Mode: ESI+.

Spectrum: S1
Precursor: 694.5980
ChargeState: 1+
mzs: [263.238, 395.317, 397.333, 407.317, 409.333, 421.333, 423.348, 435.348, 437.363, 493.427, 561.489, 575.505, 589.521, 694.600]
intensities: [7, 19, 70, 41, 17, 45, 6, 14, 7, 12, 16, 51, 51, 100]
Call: [M+NH4]+ of TG 39:2, C42H76O6 (rule-based lipid annotation). Eluted at 8.6 min.
Fragment ions: 694.600 precursor; 589.521 C38H69O4+ (C4H11NO2 lost); 575.505 C37H67O4+ (C5H13NO2 lost); 561.489 C36H65O4+ (C6H15NO2 lost); 493.427 C31H57O4+; 437.363 C27H49O4+; 435.348 C27H47O4+; 423.348 C26H47O4+; 421.333 C26H45O4+; 409.333 C25H45O4+; 407.317 C25H43O4+; 397.333 C24H45O4+; 395.317 C24H43O4+; 263.238 C18H31O+

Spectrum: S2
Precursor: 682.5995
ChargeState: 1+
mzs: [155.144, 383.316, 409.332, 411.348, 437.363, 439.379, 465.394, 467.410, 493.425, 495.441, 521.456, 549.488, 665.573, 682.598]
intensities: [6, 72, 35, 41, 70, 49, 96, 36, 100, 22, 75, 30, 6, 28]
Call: triacylglycerol; TG 38:1; C41H76O6; [M+NH4]+. Eluted at 8.7 min.
Fragment ions: 682.598 precursor; 665.573 C41H77O6+ (NH3 lost); 549.488 C35H65O4+ (C6H15NO2 lost); 521.456 C33H61O4+ (C8H19NO2 lost); 495.441 C31H59O4+ (C10H21NO2 lost); 493.425 C31H57O4+ (C10H23NO2 lost); 467.410 C29H55O4+; 465.394 C29H53O4+; 439.379 C27H51O4+; 437.363 C27H49O4+; 411.348 C25H47O4+; 409.332 C25H45O4+; 383.316 C23H43O4+; 155.144 C10H19O+

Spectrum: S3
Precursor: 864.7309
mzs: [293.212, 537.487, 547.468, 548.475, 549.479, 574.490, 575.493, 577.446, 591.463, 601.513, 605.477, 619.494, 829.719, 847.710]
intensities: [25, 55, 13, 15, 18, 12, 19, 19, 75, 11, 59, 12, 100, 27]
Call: No annotation. Eluted at 8.7 min.

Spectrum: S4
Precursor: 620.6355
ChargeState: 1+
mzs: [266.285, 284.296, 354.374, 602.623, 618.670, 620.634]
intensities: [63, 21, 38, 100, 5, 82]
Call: The ion is C41H82NO2+. Class: Sphingolipids. Estimated probability 1.00. Eluted at 8.7 min.
Fragment ions: 620.634 precursor; 602.623 C41H80NO+ (H2O lost); 354.374 C23H48NO+; 284.296 C18H38NO+; 266.285 C18H36N+

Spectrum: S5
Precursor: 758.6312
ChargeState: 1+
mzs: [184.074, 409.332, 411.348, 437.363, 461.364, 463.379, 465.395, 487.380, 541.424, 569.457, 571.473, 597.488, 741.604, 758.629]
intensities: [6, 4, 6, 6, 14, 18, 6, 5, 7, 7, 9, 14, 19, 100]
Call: [M+NH4]+ of TG 44:5, C47H80O6 (rule-based lipid annotation). Eluted at 8.7 min.
Fragment ions: 758.629 precursor; 741.604 C47H81O6+ (NH3 lost); 597.488 C39H65O4+ (C8H19NO2 lost); 571.473 C37H63O4+ (C10H21NO2 lost); 569.457 C37H61O4+ (C10H23NO2 lost); 541.424 C35H57O4+; 487.380 C31H51O4+; 465.395 C29H53O4+; 463.379 C29H51O4+; 461.364 C29H49O4+; 437.363 C27H49O4+; 411.348 C25H47O4+; 409.332 C25H45O4+

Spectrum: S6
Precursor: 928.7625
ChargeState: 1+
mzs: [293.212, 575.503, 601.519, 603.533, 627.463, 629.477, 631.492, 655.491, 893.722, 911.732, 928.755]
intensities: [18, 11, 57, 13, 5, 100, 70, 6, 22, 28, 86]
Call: Formula C57H98O8 ([M+NH4]+), rings plus double bonds: 9. No structure assigned. Eluted at 8.7 min.
Fragment ions: 928.755 precursor; 911.732 C57H99O8+ (NH3 lost); 893.722 C57H97O7+ (H2O + NH3 lost); 655.491 C41H67O6+; 631.492 C39H67O6+; 629.477 C39H65O6+; 627.463 C39H63O6+; 603.533 C39H71O4+; 601.519 C39H69O4+; 575.503 C37H67O4+; 293.212 C18H29O3+

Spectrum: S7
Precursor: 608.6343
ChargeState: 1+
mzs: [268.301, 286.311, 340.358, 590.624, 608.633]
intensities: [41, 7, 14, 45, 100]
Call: Likely formula C40H81NO2 ([M+H]+, ion C40H82NO2+). Class: Fatty Acyls. Estimated probability 1.00. Eluted at 8.8 min.
Fragment ions: 608.633 precursor; 590.624 C40H80NO+ (H2O lost); 340.358 C22H46NO+; 286.311 C18H40NO+; 268.301 C18H38N+
Possible structures for C40H81NO2 [M+H]+ (probability): 30% N-[(2S,3R)-3-hydroxyoctadecan-2-yl]docosanamide, CCCCCCCCCCCCCCCCCCCCCC(=O)NC(C)C(O)CCCCCCCCCCCCCCC; 5% CCCCCCCCCCCCCCCCCCCCCC(=O)NC(CO)CCCCCCCCCCCCCCCC (in silico); 65% not listed

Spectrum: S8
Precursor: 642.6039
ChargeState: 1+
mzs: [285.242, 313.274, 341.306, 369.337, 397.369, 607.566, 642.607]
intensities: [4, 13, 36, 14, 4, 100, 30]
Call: diacylglycerol; DG 36:0; C39H76O5; [M+NH4]+. Eluted at 8.8 min.
Fragment ions: 642.607 precursor; 607.566 C39H75O4+ (H2O + NH3 lost); 397.369 C25H49O3+; 369.337 C23H45O3+; 341.306 C21H41O3+; 313.274 C19H37O3+; 285.242 C17H33O3+

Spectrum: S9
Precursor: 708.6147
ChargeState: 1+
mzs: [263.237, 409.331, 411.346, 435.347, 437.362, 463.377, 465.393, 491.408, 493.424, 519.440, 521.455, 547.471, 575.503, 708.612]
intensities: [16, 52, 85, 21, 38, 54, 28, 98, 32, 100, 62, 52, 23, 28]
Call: Level 3: TG 40:2 | C43H78O6 | [M+NH4]+. Eluted at 8.8 min.
Fragment ions: 708.612 precursor; 575.503 C37H67O4+ (C6H15NO2 lost); 547.471 C35H63O4+ (C8H19NO2 lost); 521.455 C33H61O4+ (C10H21NO2 lost); 519.440 C33H59O4+ (C10H23NO2 lost); 493.424 C31H57O4+; 491.408 C31H55O4+; 465.393 C29H53O4+; 463.377 C29H51O4+; 437.362 C27H49O4+; 435.347 C27H47O4+; 411.346 C25H47O4+; 409.331 C25H45O4+; 263.237 C18H31O+

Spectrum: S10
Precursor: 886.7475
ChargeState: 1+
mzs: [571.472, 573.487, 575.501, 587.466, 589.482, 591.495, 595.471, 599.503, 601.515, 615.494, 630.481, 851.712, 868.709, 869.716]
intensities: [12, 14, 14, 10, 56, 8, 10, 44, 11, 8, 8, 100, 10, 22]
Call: Tentative composition C55H100NO7+. Eluted at 8.8 min.
Fragment ions: 851.712 C55H95O6+ (H2O + NH3 lost); 599.503 C39H67O4+; 589.482 C37H65O5+; 587.466 C37H63O5+; 573.487 C37H65O4+; 571.472 C37H63O4+

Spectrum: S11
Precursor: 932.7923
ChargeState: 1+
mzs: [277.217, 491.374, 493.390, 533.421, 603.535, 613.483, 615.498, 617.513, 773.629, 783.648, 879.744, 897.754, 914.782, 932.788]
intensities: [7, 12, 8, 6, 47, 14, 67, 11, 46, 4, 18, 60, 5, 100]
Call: Tentative composition C57H106NO8+. Eluted at 8.8 min.
Fragment ions: 932.788 precursor; 914.782 C57H104NO7+ (H2O lost); 897.754 C57H101O7+ (H2O + NH3 lost); 879.744 C57H99O6+ (2 H2O + NH3 lost); 773.629 C48H85O7+ (C9H21NO lost); 617.513 C39H69O5+; 615.498 C39H67O5+; 603.535 C39H71O4+; 533.421 C33H57O5+; 493.390 C30H53O5+; 491.374 C30H51O5+; 277.217 C18H29O2+

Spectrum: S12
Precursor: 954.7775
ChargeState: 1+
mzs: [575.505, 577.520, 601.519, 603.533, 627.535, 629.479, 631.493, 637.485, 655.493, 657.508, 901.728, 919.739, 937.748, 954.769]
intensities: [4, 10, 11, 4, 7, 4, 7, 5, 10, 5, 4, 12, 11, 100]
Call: The ion is C57H105NNaO8+. This ion alone may not settle the call. Estimated probability 0.94. Eluted at 8.8 min.
Fragment ions: 954.769 precursor; 937.748 C57H102NaO8+ (NH3 lost); 655.493 C39H68NaO6+; 637.485 C39H66NaO5+; 603.533 C37H72NaO4+

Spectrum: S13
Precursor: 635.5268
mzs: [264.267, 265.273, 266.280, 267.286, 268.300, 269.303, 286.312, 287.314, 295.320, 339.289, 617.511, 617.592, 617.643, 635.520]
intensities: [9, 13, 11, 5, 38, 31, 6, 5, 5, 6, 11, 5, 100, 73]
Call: Unknown. Eluted at 8.8 min.

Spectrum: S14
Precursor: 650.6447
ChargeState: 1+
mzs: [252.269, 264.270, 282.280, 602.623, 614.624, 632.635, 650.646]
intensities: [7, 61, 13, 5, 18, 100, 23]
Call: Level 3: Cer 18:1;O2/24:0 | C42H83NO3 | [M+H]+. Eluted at 8.8 min.
Fragment ions: 650.646 precursor; 632.635 C42H82NO2+ (H2O lost); 614.624 C42H80NO+ (2 H2O lost); 602.623 C41H80NO+ (CH4O2 lost); 282.280 C18H36NO+; 264.270 C18H34N+; 252.269 C17H34N+

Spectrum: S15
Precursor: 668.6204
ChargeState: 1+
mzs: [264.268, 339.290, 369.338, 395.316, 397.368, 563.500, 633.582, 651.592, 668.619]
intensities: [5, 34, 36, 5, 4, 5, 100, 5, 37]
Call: diacylglycerol; DG 18:1_20:0; C41H78O5; [M+NH4]+. Chain lengths come from the fragments; sn-positions and double-bond positions are open. Eluted at 8.9 min.
Fragment ions: 668.619 precursor; 651.592 C41H79O5+ (NH3 lost); 633.582 C41H77O4+ (H2O + NH3 lost); 397.368 C25H49O3+; 369.338 C23H45O3+; 339.290 C21H39O3+; 264.268 C18H34N+

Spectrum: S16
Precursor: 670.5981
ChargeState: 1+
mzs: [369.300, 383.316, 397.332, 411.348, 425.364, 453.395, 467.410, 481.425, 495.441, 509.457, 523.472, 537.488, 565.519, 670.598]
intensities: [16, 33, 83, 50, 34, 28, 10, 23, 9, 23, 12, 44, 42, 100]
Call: triacylglycerol; TG 37:0; C40H76O6; [M+NH4]+. Only the total of carbons and double bonds is known. Eluted at 8.9 min.
Fragment ions: 670.598 precursor; 565.519 C36H69O4+ (C4H11NO2 lost); 537.488 C34H65O4+ (C6H15NO2 lost); 523.472 C33H63O4+ (C7H17NO2 lost); 509.457 C32H61O4+ (C8H19NO2 lost); 495.441 C31H59O4+ (C9H21NO2 lost); 481.425 C30H57O4+ (C10H23NO2 lost); 467.410 C29H55O4+; 453.395 C28H53O4+; 425.364 C26H49O4+; 411.348 C25H47O4+; 397.332 C24H45O4+; 383.316 C23H43O4+; 369.300 C22H41O4+

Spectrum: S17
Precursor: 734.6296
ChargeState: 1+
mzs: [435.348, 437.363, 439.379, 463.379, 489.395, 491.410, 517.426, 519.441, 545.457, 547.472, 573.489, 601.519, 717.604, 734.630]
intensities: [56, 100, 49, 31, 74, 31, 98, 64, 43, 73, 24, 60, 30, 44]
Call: [M+NH4]+ of TG 42:3, C45H80O6 (rule-based lipid annotation). Eluted at 8.9 min.
Fragment ions: 734.630 precursor; 717.604 C45H81O6+ (NH3 lost); 601.519 C39H69O4+ (C6H15NO2 lost); 573.489 C37H65O4+ (C8H19NO2 lost); 547.472 C35H63O4+ (C10H21NO2 lost); 545.457 C35H61O4+ (C10H23NO2 lost); 519.441 C33H59O4+; 517.426 C33H57O4+; 491.410 C31H55O4+; 489.395 C31H53O4+; 463.379 C29H51O4+; 439.379 C27H51O4+; 437.363 C27H49O4+; 435.348 C27H47O4+

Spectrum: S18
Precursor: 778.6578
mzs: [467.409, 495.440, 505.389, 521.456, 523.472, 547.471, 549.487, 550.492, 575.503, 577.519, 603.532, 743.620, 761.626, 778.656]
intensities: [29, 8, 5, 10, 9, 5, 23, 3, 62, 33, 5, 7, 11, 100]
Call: Unassigned. Eluted at 8.9 min.

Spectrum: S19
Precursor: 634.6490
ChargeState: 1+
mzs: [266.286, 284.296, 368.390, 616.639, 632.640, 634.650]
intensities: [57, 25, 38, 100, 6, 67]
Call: The ion is C42H84NO2+. Estimated probability 1.00. Eluted at 8.9 min.
Fragment ions: 634.650 precursor; 616.639 C42H82NO+ (H2O lost); 368.390 C24H50NO+; 284.296 C18H38NO+; 266.286 C18H36N+

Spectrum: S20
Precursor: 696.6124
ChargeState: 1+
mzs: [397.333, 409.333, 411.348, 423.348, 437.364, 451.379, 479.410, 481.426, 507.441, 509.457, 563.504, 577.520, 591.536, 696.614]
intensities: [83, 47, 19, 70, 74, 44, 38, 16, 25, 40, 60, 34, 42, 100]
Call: Level 3: TG 39:1 | C42H78O6 | [M+NH4]+. Only the total of carbons and double bonds is known. Eluted at 8.9 min.
Fragment ions: 696.614 precursor; 591.536 C38H71O4+ (C4H11NO2 lost); 577.520 C37H69O4+ (C5H13NO2 lost); 563.504 C36H67O4+ (C6H15NO2 lost); 509.457 C32H61O4+ (C10H21NO2 lost); 507.441 C32H59O4+ (C10H23NO2 lost); 481.426 C30H57O4+; 479.410 C30H55O4+; 451.379 C28H51O4+; 437.364 C27H49O4+; 423.348 C26H47O4+; 411.348 C25H47O4+; 409.333 C25H45O4+; 397.333 C24H45O4+

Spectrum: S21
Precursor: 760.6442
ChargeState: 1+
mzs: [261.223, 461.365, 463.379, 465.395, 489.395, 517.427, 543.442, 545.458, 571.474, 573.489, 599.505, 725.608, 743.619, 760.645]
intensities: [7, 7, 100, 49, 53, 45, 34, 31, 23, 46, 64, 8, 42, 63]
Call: Lipid: TG 44:4 (C47H82O6, [M+NH4]+). Eluted at 8.9 min.
Fragment ions: 760.645 precursor; 743.619 C47H83O6+ (NH3 lost); 725.608 C47H81O5+ (H2O + NH3 lost); 599.505 C39H67O4+ (C8H19NO2 lost); 573.489 C37H65O4+ (C10H21NO2 lost); 571.474 C37H63O4+ (C10H23NO2 lost); 545.458 C35H61O4+; 543.442 C35H59O4+; 517.427 C33H57O4+; 489.395 C31H53O4+; 465.395 C29H53O4+; 463.379 C29H51O4+; 461.365 C29H49O4+; 261.223 C18H29O+

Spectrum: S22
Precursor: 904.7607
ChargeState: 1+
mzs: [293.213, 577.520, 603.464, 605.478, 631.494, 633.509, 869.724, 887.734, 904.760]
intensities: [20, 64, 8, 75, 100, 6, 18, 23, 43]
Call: [M+NH4]+ of C55H98O8. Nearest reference: TG 52:4;O2; the fit is partial. Class: triacylglycerol. Eluted at 8.9 min.
Fragment ions: 904.760 precursor; 887.734 C55H99O8+ (NH3 lost); 631.494 C39H67O6+; 605.478 C37H65O6+; 603.464 C37H63O6+; 577.520 C37H69O4+; 293.213 C18H29O3+

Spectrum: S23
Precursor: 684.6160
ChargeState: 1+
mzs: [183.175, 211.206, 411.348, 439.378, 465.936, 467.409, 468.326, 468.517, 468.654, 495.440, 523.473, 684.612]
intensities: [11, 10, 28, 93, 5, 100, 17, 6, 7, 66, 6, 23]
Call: [M+NH4]+ of TG 38:0, C41H78O6 (rule-based lipid annotation). Sum composition; the individual chains are not resolved. Eluted at 9.0 min.
Fragment ions: 684.612 precursor; 523.473 C33H63O4+ (C8H19NO2 lost); 495.440 C31H59O4+ (C10H23NO2 lost); 468.517 C31H66NO+; 467.409 C29H55O4+; 439.378 C27H51O4+; 411.348 C25H47O4+; 211.206 C14H27O+; 183.175 C12H23O+

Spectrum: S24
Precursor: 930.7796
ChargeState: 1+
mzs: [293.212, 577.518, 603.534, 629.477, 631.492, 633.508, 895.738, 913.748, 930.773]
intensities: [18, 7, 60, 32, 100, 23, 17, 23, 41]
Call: Tentative composition C57H104NO8+. Eluted at 9.0 min.
Fragment ions: 930.773 precursor; 913.748 C57H101O8+ (NH3 lost); 895.738 C57H99O7+ (H2O + NH3 lost); 633.508 C39H69O6+; 631.492 C39H67O6+; 629.477 C39H65O6+; 603.534 C39H71O4+; 577.518 C37H69O4+; 293.212 C18H29O3+

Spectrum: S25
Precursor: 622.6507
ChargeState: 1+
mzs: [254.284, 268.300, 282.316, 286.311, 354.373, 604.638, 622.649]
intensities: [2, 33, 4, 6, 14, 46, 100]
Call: Likely formula C41H83NO2 ([M+H]+, ion C41H84NO2+). Class: Fatty Acyls. Estimated probability 0.99. Eluted at 9.0 min.
Fragment ions: 622.649 precursor; 604.638 C41H82NO+ (H2O lost); 354.373 C23H48NO+; 286.311 C18H40NO+; 282.316 C19H40N+; 268.300 C18H38N+; 254.284 C17H36N+
Possible structures for C41H83NO2 [M+H]+ (probability): 19% CCCCCCCCCCCCCCCCCCCCCCC(=O)NC(C)C(O)CCCCCCCCCCCCCCC (in silico); 81% not listed

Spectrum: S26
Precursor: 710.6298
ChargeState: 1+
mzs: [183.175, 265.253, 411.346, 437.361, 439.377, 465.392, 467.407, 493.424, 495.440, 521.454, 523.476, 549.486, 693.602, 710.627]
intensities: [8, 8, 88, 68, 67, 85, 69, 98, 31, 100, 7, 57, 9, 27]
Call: [M+NH4]+ of TG 40:1, C43H80O6 (rule-based lipid annotation). Eluted at 9.1 min.
Fragment ions: 710.627 precursor; 693.602 C43H81O6+ (NH3 lost); 523.476 C33H63O4+ (C10H21NO2 lost); 495.440 C31H59O4+; 493.424 C31H57O4+; 437.361 C27H49O4+; 411.346 C25H47O4+; 265.253 C18H33O+; 183.175 C12H23O+

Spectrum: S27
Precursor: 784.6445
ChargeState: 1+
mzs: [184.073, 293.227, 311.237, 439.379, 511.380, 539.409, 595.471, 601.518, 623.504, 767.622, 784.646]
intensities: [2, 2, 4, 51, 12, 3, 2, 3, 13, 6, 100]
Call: Lipid: TG 46:6 (C49H82O6, [M+NH4]+). Eluted at 9.1 min.
Fragment ions: 784.646 precursor; 767.622 C49H83O6+ (NH3 lost); 623.504 C41H67O4+ (C8H19NO2 lost); 601.518 C39H69O4+ (C10H17NO2 lost); 595.471 C39H63O4+ (C10H23NO2 lost); 539.409 C35H55O4+; 511.380 C33H51O4+; 439.379 C27H51O4+; 311.237 C22H31O+; 293.227 C22H29+

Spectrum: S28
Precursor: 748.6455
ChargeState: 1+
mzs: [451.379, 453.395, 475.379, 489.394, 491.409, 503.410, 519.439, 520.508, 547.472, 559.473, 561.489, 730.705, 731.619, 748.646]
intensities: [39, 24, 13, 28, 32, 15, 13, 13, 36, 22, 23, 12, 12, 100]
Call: The ion is C46H86NO6+. Class: Glycerolipids. Estimated probability 0.92. Eluted at 9.1 min.
Fragment ions: 748.646 precursor; 731.619 C46H83O6+ (NH3 lost); 561.489 C36H65O4+ (C10H21NO2 lost); 559.473 C36H63O4+ (C10H23NO2 lost); 547.472 C35H63O4+; 520.508 C34H66NO2+; 503.410 C32H55O4+; 491.409 C31H55O4+; 489.394 C31H53O4+; 475.379 C30H51O4+; 453.395 C28H53O4+; 451.379 C28H51O4+

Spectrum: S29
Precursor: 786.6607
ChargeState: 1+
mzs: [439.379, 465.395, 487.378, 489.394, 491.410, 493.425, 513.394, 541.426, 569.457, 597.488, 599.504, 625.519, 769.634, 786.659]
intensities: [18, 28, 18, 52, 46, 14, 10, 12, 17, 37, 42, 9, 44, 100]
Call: triacylglycerol; TG 46:5; C49H84O6; [M+NH4]+. Eluted at 9.1 min.
Fragment ions: 786.659 precursor; 769.634 C49H85O6+ (NH3 lost); 625.519 C41H69O4+ (C8H19NO2 lost); 599.504 C39H67O4+ (C10H21NO2 lost); 597.488 C39H65O4+ (C10H23NO2 lost); 569.457 C37H61O4+; 541.426 C35H57O4+; 513.394 C33H53O4+; 493.425 C31H57O4+; 491.410 C31H55O4+; 489.394 C31H53O4+; 487.378 C31H51O4+; 465.395 C29H53O4+; 439.379 C27H51O4+

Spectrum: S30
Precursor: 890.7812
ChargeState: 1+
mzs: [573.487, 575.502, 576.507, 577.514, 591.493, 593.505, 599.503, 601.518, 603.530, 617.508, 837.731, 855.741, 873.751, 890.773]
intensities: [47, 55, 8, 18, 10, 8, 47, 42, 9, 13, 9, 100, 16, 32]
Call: Likely formula C55H100O7 ([M+NH4]+, ion C55H104NO7+). Class: Glycerolipids. Estimated probability 0.97. Eluted at 9.1 min.
Fragment ions: 890.773 precursor; 855.741 C55H99O6+ (H2O + NH3 lost); 837.731 C55H97O5+ (2 H2O + NH3 lost); 601.518 C39H69O4+; 575.502 C37H67O4+; 573.487 C37H65O4+

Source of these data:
Organism: Homo sapiens
Material: white subcutaneous adipose tissue
Method: QTOF positive mode
Project: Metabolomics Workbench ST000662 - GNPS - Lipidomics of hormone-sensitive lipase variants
Tags: Metabolomics Workbench, ST000662, MS analysis
